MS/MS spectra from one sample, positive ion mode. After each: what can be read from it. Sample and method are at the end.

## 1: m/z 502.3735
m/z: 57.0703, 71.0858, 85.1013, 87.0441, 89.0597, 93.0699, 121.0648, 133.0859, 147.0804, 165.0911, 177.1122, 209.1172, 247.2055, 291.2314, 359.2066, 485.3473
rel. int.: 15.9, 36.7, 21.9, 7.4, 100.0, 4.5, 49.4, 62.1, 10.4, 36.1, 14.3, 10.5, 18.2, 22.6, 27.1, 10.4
ion: C4H9+, C5H11+, C6H13+, C4H7O2+, -, C7H9+, C8H9O+, -, C10H11O+, C10H13O2+, -, C12H17O3+, C17H27O+, -, C18H31O7+, C27H49O7+ loss of NH3
Best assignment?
Ion formula C27H52NO7+; adduct and structure open. Estimated probability 1.00. tR 407 s.

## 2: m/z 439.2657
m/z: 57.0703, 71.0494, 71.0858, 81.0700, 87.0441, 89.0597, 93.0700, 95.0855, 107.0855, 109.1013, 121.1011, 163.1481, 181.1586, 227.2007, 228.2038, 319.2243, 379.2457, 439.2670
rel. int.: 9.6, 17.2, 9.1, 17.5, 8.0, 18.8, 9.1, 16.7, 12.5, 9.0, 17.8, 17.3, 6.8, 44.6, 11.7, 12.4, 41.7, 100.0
ion: C4H9+, C4H7O+, C5H11+, C6H9+, C4H7O2+, C4H9O2+, C7H9+, C7H11+, C8H11+, C8H13+, -, C12H19+, C12H21O+, C14H27O2+, -, C18H32NaO3+, C20H36NaO5+ loss of C2H4O2, precursor
Identity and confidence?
Ion C22H40NaO7+, likely [M+Na]+ of C22H40O7; structure open. Estimated probability 0.98. tR 410 s.

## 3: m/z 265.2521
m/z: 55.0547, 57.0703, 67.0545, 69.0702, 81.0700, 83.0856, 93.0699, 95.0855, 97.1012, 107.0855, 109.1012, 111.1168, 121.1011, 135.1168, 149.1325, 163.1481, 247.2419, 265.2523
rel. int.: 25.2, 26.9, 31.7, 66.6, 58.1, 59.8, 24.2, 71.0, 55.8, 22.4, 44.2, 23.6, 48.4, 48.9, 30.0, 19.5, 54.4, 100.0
ion: C4H7+, C4H9+, C5H7+, C5H9+, C6H9+, C6H11+, C7H9+, C7H11+, C7H13+, C8H11+, C8H13+, C8H15+, -, C10H15+, C11H17+, C12H19+, C18H31+ loss of H2O, precursor
What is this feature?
Ion formula C18H33O+; adduct and structure open. Likely class: Fatty Acyls. Estimated probability 1.00. tR 411 s.

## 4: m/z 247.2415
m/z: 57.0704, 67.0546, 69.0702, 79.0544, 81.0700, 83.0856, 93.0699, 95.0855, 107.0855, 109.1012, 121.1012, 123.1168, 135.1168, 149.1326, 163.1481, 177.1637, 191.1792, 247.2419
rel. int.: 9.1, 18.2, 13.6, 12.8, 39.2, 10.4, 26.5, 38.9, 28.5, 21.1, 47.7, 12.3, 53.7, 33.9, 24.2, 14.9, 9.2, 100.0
ion: C4H9+, C5H7+, C5H9+, C6H7+, C6H9+, C6H11+, C7H9+, C7H11+, C8H11+, C8H13+, -, C9H15+, C10H15+, C11H17+ loss of C7H14, C12H19+ loss of C6H12, C13H21+ loss of C5H10, C14H23+ loss of C4H8, precursor
Annotation?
Ion formula C18H31+; adduct and structure open. Estimated probability 1.00. Possibly an in-source product of scan 3. tR 412 s.

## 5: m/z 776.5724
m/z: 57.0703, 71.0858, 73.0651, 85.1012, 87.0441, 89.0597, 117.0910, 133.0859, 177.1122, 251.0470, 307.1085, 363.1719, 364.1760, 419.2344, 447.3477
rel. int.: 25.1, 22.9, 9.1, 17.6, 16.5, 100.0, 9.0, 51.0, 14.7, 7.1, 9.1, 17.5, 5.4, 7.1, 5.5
ion: C4H9+, C5H11+, C4H9O+, C6H13+, C4H7O2+, C4H9O2+, C6H13O2+, -, C8H17O4+, -, -, -, -, -, -
Identity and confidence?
Ion C38H82NO14+, likely [M+NH4]+ of C38H78O14; structure open. Likely class: Organooxygen compounds. Estimated probability 0.90. tR 412 s.
Possible structures for C38H78O14 [M+NH4]+ (probability): 0.47 CCCCCCCCCCCCOCCOCCOCCOCCOCCOCCOCCOCCOCCOCCOCCOCCOCCO; 0.53 not listed

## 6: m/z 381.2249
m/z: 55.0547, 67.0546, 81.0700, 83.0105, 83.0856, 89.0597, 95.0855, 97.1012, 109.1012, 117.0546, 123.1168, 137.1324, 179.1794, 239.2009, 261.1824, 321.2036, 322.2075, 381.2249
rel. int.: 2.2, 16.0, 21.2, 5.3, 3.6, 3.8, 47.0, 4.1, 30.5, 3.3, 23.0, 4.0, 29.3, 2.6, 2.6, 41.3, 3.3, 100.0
ion: C4H7+, C5H7+, C6H9+, C2H4NaO2+, C6H11+, C4H9O2+, C7H11+, C7H13+, C8H13+, C5H9O3+, C9H15+, C10H17+, C13H23+, C15H27O2+, C15H26NaO2+, C17H30NaO4+ loss of C2H4O2, -, precursor
Identity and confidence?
Ion C19H34NaO6+, likely [M+Na]+ of C19H34O6; structure open. Estimated probability 0.98. tR 414 s.
Possible structures for C19H34O6 [M+Na]+ (probability): 0.10 CCCCCCCCCCC(OC(C)=O)C(COC(C)=O)OC(C)=O (in silico); 0.07 (8,10-diacetyloxy-5,7,9-trimethyldecyl) acetate, CC(=O)OCCCCC(C)CC(C)C(OC(C)=O)C(C)COC(C)=O; 0.03 2,2-bis(acetyloxymethyl)undecyl acetate, CCCCCCCCCC(COC(C)=O)(COC(C)=O)COC(C)=O; 0.80 not listed

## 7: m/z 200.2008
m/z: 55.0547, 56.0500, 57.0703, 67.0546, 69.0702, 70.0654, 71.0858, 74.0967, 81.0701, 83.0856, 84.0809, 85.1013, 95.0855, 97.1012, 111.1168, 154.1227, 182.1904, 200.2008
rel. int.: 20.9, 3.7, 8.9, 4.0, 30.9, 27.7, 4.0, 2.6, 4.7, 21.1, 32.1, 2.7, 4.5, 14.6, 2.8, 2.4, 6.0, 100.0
ion: C4H7+, C3H6N+, C4H9+, C5H7+, C5H9+, C4H8N+, C5H11+, C4H12N+, C6H9+, C6H11+, C5H10N+, C6H13+, C7H11+, C7H13+, C8H15+ loss of C4H11NO, -, C12H24N+ loss of H2O, precursor
Which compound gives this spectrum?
Ion C12H26NO+, likely [M+H]+ of C12H25NO; structure open. Estimated probability 0.87. tR 414 s.

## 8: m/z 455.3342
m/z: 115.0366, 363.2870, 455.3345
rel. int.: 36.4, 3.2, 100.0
ion: C3H8NaO3+, C21H40NaO3+ loss of C3H8O3, precursor
What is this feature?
Ion C24H48NaO6+, likely [M+Na]+ of C24H48O6; structure open. Estimated probability 0.96. tR 415 s.

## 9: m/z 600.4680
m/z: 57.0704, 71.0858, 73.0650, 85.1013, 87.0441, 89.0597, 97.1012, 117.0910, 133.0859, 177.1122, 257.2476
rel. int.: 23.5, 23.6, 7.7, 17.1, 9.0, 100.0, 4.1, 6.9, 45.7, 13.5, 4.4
ion: C4H9+, C5H11+, C4H9O+, C6H13+, C4H7O2+, C4H9O2+, C7H13+, C6H13O2+, -, C8H17O4+, C16H33O2+
Which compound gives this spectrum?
Level 2: Polidocanol | C30H62O10 | [M+NH4]+ | CCCCCCCCCCCCOCCOCCOCCOCCOCCOCCOCCOCCOCCO Chain isomers are possible. tR 415 s.

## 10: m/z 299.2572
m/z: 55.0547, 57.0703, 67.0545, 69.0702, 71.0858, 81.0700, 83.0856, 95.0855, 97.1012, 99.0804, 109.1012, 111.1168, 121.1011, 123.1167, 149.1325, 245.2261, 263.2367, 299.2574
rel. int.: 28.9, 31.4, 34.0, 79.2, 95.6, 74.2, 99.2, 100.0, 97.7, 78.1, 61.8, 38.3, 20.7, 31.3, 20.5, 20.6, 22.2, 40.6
ion: C4H7+, C4H9+, C5H7+, C5H9+, C5H11+, C6H9+, C6H11+, C7H11+, C7H13+, C6H11O+, C8H13+, C8H15+, -, C9H15+, C11H17+, C18H29+ loss of 3 H2O, C18H31O+ loss of 2 H2O, precursor
Which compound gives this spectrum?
Ion formula C18H35O3+; adduct and structure open. Likely class: Fatty Acyls. Estimated probability 1.00. tR 416 s.

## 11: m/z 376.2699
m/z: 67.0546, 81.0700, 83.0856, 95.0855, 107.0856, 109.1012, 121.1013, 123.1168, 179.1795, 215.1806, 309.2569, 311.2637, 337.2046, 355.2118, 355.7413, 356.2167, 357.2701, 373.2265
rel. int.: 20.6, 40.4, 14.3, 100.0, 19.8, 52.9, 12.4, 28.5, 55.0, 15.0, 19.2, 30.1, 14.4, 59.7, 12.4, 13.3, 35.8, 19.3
ion: C5H7+, C6H9+, C6H11+, C7H11+, C8H11+, C8H13+, -, C9H15+, C13H23+, C16H23+, -, -, -, -, -, -, -, -
Annotation?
Ion C19H38NO6+, likely [M+NH4]+ of C19H34O6; structure open. Estimated probability 0.99. tR 416 s.

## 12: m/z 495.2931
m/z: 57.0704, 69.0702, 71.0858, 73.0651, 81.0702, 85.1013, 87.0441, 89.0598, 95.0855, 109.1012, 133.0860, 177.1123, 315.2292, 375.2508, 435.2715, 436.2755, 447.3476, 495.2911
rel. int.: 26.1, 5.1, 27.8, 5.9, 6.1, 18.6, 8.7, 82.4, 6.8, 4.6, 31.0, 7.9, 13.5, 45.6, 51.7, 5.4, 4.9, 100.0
ion: C4H9+, C5H9+, C5H11+, C4H9O+, C6H9+, C6H13+, C4H7O2+, C4H9O2+, C7H11+, C8H13+, -, C8H17O4+, C19H32NaO2+, C21H36NaO4+, C23H40NaO6+ loss of C2H4O2, -, -, precursor
Identity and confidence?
Ion C25H44NaO8+, likely [M+Na]+ of C25H44O8; structure open. Estimated probability 0.97. tR 417 s.

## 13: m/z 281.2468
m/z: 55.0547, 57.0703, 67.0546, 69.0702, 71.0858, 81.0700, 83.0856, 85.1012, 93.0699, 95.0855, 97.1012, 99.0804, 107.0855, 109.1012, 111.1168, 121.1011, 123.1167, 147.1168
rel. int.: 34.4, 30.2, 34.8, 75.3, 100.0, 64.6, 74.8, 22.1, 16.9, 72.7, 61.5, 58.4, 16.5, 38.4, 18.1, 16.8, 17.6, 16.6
ion: C4H7+, C4H9+, C5H7+, C5H9+, C5H11+, C6H9+, C6H11+, C6H13+, C7H9+, C7H11+, C7H13+, C6H11O+, C8H11+, C8H13+, C8H15+, -, C9H15+, C11H15+
What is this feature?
Ion formula C18H33O2+; adduct and structure open. Estimated probability 1.00. tR 417 s.

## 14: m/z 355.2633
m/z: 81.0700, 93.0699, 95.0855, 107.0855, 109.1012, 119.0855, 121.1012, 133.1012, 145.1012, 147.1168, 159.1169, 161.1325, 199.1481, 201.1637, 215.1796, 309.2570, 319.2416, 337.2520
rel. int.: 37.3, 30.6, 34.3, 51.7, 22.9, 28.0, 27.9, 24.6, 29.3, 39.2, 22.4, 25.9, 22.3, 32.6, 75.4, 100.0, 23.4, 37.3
ion: C6H9+, C7H9+, C7H11+, C8H11+, C8H13+, C9H11+, -, -, C11H13+, C11H15+, C12H15+, C12H17+, C15H19+, C15H21+, C16H23+, C23H33+ loss of CH2O2, C24H31+ loss of 2 H2O, C24H33O+ loss of H2O
What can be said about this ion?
Ion formula C24H35O2+; adduct and structure open. Estimated probability 1.00. tR 417 s.

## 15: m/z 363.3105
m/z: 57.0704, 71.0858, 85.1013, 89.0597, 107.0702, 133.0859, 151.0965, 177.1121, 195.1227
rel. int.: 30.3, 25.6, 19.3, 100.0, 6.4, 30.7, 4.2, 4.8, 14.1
ion: C4H9+, C5H11+, C6H13+, -, C4H11O3+, -, C6H15O4+, -, C8H19O5+
What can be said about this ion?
[M+H]+, C20H42O5, CCCCCCCCCCCCOCCOCCOCCOCCO, 3,6,9,12-Tetraoxatetracosan-1-ol [level 2] Branching and double-bond position are not determined by this spectrum. tR 419 s.

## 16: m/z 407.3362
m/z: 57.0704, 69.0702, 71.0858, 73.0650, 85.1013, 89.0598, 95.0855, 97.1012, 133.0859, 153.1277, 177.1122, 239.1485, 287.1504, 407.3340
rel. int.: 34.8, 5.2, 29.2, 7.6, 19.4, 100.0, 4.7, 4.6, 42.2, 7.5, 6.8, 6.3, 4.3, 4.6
ion: C4H9+, C5H9+, C5H11+, C4H9O+, C6H13+, -, -, C7H13+, -, -, -, C10H23O6+, -, precursor
Best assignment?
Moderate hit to Laureth-5, CCCCCCCCCCCCOCCOCCOCCOCCOCCO; C22H46O6 as [M+H]+. The formula is firmer than the structure. Chain, branch and double-bond positions are not determined. tR 420 s.

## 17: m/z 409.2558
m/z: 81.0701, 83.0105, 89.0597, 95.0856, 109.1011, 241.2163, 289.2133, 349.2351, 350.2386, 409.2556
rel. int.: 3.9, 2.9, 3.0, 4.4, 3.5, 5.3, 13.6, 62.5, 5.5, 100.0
ion: C6H9+, C2H4NaO2+, -, C7H11+, C8H13+, C15H29O2+, C17H30NaO2+, C19H34NaO4+ loss of C2H4O2, -, precursor
What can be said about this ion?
Ion C21H38NaO6+, likely [M+Na]+ of C21H38O6; structure open. Estimated probability 0.96. tR 421 s.

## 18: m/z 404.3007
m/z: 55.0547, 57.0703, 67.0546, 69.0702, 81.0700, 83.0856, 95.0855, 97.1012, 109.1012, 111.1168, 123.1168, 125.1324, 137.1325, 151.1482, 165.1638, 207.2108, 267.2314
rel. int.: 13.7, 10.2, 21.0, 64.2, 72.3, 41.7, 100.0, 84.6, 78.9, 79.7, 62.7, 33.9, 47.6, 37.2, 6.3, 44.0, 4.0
ion: C4H7+, C4H9+, C5H7+, C5H9+, C6H9+, C6H11+, C7H11+, C7H13+, C8H13+, C8H15+, C9H15+, C9H17+, C10H17+, C11H19+, C12H21+, C15H27+, C17H31O2+
What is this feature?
Ion C21H42NO6+, likely [M+NH4]+ of C21H38O6; structure open. Estimated probability 0.97. tR 421 s.

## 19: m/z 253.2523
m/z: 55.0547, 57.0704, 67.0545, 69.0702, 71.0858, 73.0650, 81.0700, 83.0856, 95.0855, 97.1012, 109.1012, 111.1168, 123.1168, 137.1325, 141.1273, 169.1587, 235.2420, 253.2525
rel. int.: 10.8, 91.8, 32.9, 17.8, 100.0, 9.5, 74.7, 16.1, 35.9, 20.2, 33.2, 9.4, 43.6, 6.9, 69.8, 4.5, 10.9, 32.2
ion: C4H7+, C4H9+, C5H7+, C5H9+, C5H11+, C4H9O+, C6H9+, C6H11+, C7H11+, C7H13+, C8H13+, C8H15+, C9H15+, C10H17+, C9H17O+, C11H21O+ loss of C6H12, C17H31+ loss of H2O, precursor
Which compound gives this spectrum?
Ion formula C17H33O+; adduct and structure open. Likely class: Fatty Acyls. Estimated probability 1.00. tR 422 s.

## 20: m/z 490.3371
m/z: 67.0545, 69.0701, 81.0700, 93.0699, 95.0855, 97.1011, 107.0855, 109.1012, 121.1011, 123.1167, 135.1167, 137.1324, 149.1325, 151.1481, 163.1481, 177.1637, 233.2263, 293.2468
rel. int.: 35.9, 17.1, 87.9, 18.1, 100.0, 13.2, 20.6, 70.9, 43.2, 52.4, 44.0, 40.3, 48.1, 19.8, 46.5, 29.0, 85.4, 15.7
ion: C5H7+, C5H9+, C6H9+, C7H9+, C7H11+, C7H13+, C8H11+, C8H13+, -, C9H15+, C10H15+, C10H17+, C11H17+, C11H19+, C12H19+, C13H21+, C17H29+, C19H33O2+
What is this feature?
Ion C25H48NO8+, likely [M+NH4]+ of C25H44O8; structure open. Estimated probability 0.98. tR 422 s.

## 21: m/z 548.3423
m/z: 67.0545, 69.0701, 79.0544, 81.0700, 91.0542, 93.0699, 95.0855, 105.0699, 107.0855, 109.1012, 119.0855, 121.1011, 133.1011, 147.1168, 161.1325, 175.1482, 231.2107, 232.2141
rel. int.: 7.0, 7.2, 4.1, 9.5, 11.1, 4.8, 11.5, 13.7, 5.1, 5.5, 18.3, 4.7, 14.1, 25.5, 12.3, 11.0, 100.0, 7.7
ion: C5H7+, C5H9+, C6H7+, C6H9+, C7H7+, C7H9+, C7H11+, C8H9+, C8H11+, C8H13+, C9H11+, -, -, C11H15+, C12H17+, C13H19+, C17H27+, -
What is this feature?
Best ion formula, uncertain: C27H50NO10+. Estimated probability 0.56. tR 423 s.

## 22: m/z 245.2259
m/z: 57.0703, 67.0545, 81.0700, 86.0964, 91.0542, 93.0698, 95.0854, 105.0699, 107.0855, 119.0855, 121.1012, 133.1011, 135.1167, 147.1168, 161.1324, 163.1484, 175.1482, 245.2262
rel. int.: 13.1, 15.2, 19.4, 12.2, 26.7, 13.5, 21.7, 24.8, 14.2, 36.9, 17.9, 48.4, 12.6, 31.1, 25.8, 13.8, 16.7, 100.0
ion: C4H9+, C5H7+, C6H9+, -, C7H7+, C7H9+, C7H11+, C8H9+, C8H11+, C9H11+, -, -, C10H15+, C11H15+ loss of C7H14, C12H17+ loss of C6H12, C12H19+ loss of C6H10, C13H19+ loss of C5H10, precursor
What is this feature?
Formula only (level 4): ion C18H29+; adduct uncertain. tR 423 s.

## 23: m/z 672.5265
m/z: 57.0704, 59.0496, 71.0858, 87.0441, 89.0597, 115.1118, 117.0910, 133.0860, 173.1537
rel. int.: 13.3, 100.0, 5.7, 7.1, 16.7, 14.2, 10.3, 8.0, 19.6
ion: C4H9+, C3H7O+, C5H11+, C4H7O2+, C4H9O2+, C7H15O+, C6H13O2+, -, C10H21O2+
Best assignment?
Ion C34H74NO11+, likely [M+NH4]+ of C34H70O11; structure open. Estimated probability 0.97. tR 426 s.
Possible structures for C34H70O11 [M+NH4]+ (probability): 0.20 CCCCOC(C)COC(C)COC(C)COC(C)COC(C)COC(C)COC(C)COC(C)COC(C)COC(C)CO; 0.18 CCCCOCC(C)OCC(C)OCC(C)OCC(C)OCC(C)OCC(C)OCC(C)OCC(C)OCC(C)OCC(C)O (in silico); 0.62 not listed

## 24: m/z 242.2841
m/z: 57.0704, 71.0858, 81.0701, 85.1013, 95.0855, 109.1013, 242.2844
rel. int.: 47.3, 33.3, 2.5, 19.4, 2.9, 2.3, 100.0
ion: C4H9+, C5H11+, -, C6H13+, -, -, precursor
Annotation?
Ion formula C16H36N+; adduct and structure open. Estimated probability 1.00. tR 427 s.

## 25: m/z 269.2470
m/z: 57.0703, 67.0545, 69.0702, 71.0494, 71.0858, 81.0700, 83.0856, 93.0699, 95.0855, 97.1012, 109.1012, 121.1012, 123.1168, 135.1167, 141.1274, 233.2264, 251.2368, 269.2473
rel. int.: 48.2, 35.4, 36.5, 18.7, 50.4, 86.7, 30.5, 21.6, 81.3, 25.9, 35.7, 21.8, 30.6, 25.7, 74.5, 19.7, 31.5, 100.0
ion: C4H9+, C5H7+, C5H9+, C4H7O+, C5H11+, C6H9+, C6H11+, C7H9+, C7H11+, C7H13+, C8H13+, -, C9H15+, C10H15+, C9H17O+, C17H29+ loss of 2 H2O, C17H31O+ loss of H2O, precursor
Best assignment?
Level 3: related to FA 16:1, with +CH2 (+14.0157 Da). Likely C17H32O2, observed as [M+H]+. Suggests one more CH2 (methylated form or homolog). The scaffold is a hypothesis. tR 427 s.

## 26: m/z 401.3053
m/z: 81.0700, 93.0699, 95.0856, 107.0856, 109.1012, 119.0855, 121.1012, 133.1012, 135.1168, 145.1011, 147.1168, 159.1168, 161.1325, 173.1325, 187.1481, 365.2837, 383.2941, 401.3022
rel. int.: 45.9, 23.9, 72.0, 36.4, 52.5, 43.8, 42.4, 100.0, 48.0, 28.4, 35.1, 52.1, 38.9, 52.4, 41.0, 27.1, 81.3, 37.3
ion: C6H9+, C7H9+, C7H11+, C8H11+, C8H13+, C9H11+, -, -, C10H15+, C11H13+, C11H15+, C12H15+, C12H17+, C13H17+, C14H19+, C26H37O+ loss of 2 H2O, C26H39O2+ loss of H2O, precursor
Which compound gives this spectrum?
Ion formula C26H41O3+; adduct and structure open. Estimated probability 0.99. tR 431 s.

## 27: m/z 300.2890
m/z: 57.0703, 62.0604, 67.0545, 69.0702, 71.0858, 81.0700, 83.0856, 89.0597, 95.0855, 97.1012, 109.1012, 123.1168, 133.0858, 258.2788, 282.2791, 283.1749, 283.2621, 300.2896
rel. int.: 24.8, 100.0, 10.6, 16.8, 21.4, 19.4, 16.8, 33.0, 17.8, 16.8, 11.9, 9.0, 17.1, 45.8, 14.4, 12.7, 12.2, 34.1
ion: C4H9+, C2H8NO+, C5H7+, C5H9+, C5H11+, C6H9+, C6H11+, -, C7H11+, C7H13+, C8H13+, C9H15+, -, C16H36NO+ loss of C2H2O, C18H36NO+ loss of H2O, -, C18H35O2+ loss of NH3, precursor
Identity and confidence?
N-acylethanolamine; NAE 16:0; C18H37NO2; [M+H]+. tR 431 s.

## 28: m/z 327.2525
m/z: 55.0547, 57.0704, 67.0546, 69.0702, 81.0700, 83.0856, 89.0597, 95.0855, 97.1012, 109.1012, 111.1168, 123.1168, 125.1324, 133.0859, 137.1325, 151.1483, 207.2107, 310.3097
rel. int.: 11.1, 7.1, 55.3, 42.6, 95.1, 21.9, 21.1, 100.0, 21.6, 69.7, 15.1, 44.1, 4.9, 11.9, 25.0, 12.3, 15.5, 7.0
ion: C4H7+, C4H9+, C5H7+, C5H9+, C6H9+, C6H11+, -, C7H11+, C7H13+, C8H13+, C8H15+, C9H15+, C9H17+, -, C10H17+, C11H19+, C15H27+, -
Identity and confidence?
Ion C19H35O4+, likely [M+H]+ of C19H34O4; structure open. Estimated probability 0.94. tR 435 s.

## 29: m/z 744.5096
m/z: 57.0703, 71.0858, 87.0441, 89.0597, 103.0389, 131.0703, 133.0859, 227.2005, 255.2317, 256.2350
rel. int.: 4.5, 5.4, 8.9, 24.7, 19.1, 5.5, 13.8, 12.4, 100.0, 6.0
ion: C4H9+, C5H11+, C4H7O2+, C4H9O2+, C4H7O3+, C6H11O3+, -, C14H27O2+, C16H31O2+, -
Best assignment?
Ion C36H74NO14+, likely [M+NH4]+ of C36H70O14; structure open. Estimated probability 0.95. tR 435 s.
Possible structures for C36H70O14 [M+NH4]+ (probability): 0.16 CCCCCCCCCCCCCC(=O)OCCOCCOCCOCCOCCOCCOCCOCCOCCOCCOCC(=O)O (in silico); 0.84 not listed

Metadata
Species: Homo sapiens
Mass spectrometer: Q Exactive
Study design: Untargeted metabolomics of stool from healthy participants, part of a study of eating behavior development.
Clinical group: healthy
Extract: ethanol-water (9:1)
Material: stool
Method: C18 RP-UHPLC, Q Exactive, positive mode
Title: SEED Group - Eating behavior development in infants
